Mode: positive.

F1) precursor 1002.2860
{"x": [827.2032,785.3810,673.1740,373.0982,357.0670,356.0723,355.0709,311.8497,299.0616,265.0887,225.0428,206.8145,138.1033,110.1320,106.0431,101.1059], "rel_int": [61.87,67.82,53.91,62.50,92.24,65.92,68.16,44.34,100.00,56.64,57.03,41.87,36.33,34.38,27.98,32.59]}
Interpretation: Unassigned. RT = 1036 s

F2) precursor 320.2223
{"x": [274.2162,166.0862,155.1428,149.0595,131.0491,120.0807,103.0541,95.0854,93.0699,85.1010,81.0697,71.0855], "rel_int": [1.84,71.04,1.31,1.21,1.01,100.00,4.35,2.19,1.07,1.07,2.05,1.79], "annotation": ["","C9H12NO2+ (piece *NC(Cc1ccccc1)C(=O)O)","C10H19O+ (piece *C(=O)CCCCCCCCC)","C9H9O2+ (piece *C(Cc1ccccc1)C(=O)O)","C9H7O+","C8H10N+ phenylalanine immonium","C8H7+","C7H11+","","C6H13+","C6H9+","C5H11+ (piece *CCCCC)"]}
Interpretation: [M+H]+ of Phe-C10:0 (C19H29NO3); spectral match. CCCCCCCCCC(=O)NC(Cc1ccccc1)C(=O)O. RT = 881 s

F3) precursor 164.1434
{"x": [164.1432,161.0835,149.1199,148.1048,148.0989,148.0935,148.0879,148.0822,148.0760,148.0705,148.0649,148.0600,139.9693,135.1041,134.0962,133.8812,121.0884,120.0807,106.0650,102.8486,99.0952,96.8828,92.9403,67.9549,61.9615,53.0191], "rel_int": [100.00,2.16,10.77,2.12,3.07,6.30,6.63,9.46,7.60,5.50,4.68,2.20,2.14,11.49,20.43,2.08,12.12,2.72,2.95,1.81,1.97,2.06,1.97,1.89,1.75,1.73], "annotation": ["C11H18N+ (precursor)","","C10H15N+•","","","","","","","","","","","C9H13N+•","C9H12N+","","C8H11N+•","C8H10N+","C7H8N+","","","","","","",""]}
Interpretation: The ion is C11H18N+. RT = 1063 s.
Candidates for C11H18N [M]+, with the chance of each: (2-ethylphenyl)-trimethylazanium, CCc1ccccc1[N+](C)(C)C (0.07); diethyl-methyl-phenylazanium, CC[N+](C)(CC)c1ccccc1 (0.06); ethyl-dimethyl-(2-methylphenyl)azanium, CC[N+](C)(C)c1ccccc1C (0.04); ethyl-dimethyl-(4-methylphenyl)azanium, CC[N+](C)(C)c1ccc(C)cc1 (0.03); not listed (0.80)

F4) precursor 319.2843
{"x": [298.9446,247.9306,219.1991,215.8660,151.0963,133.0858,107.0702,98.9417,89.0596,85.1011,71.0854], "rel_int": [5.33,6.74,5.80,6.07,49.58,35.55,7.08,5.33,100.00,22.86,27.27], "annotation": ["","","","","C6H15O4+","","C4H11O3+","","","C6H13+","C5H11+"]}
Interpretation: Level 2: Triethylene Glycol Monododecyl Ether | C18H38O4 | [M+H]+ | CCCCCCCCCCCCOCCOCCOCCO The spectrum does not place double bonds or branches. RT = 922 s

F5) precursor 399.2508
{"x": [399.2505,299.1616,246.7621,222.8761,213.0660,199.0728,193.8844,153.9590,143.0103,142.9070,101.0959,98.9841,94.9581,83.0854], "rel_int": [36.23,78.47,5.00,4.99,5.38,100.00,4.39,5.26,6.69,4.88,15.69,12.47,4.90,13.92], "annotation": ["C18H40O7P+ (precursor)","C12H28O6P+ (piece *OP(=O)(OCCOCCCC)OCCOCCCC)","","","","C6H16O5P+","","","C2H8O5P+","","C6H13O+ (piece *CCOCCCC)","H4O4P+","","C6H11+"]}
Interpretation: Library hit: Tri(butoxyethyl)phosphate; C18H39O7P; [M+H]+; CCCCOCCOP(=O)(OCCOCCCC)OCCOCCCC. Regioisomers cannot be ruled out by MS2. Compound class: Organic acids and derivatives > Organic phosphoric acids and derivatives. RT = 897 s

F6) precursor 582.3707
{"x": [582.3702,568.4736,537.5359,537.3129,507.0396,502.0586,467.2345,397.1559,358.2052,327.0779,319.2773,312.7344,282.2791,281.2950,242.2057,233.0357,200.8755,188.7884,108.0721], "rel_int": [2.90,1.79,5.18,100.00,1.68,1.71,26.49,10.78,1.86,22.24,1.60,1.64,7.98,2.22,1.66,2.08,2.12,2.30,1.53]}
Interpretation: Not annotated. RT = 1018 s

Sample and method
Source: Escherichia coli
Instrument: Orbitrap Fusion Lumos
Preparation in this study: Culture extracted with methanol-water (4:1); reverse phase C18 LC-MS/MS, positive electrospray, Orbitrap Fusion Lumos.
Extract: methanol-water (4:1)
Material: bacterial culture
Method: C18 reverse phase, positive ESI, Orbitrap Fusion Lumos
Strain: BL21(DE3)
Genotype: expressing Bifidobacterium bile salt hydrolase
Bile acid set: unconjugated (CD)
Treatment: untreated
Data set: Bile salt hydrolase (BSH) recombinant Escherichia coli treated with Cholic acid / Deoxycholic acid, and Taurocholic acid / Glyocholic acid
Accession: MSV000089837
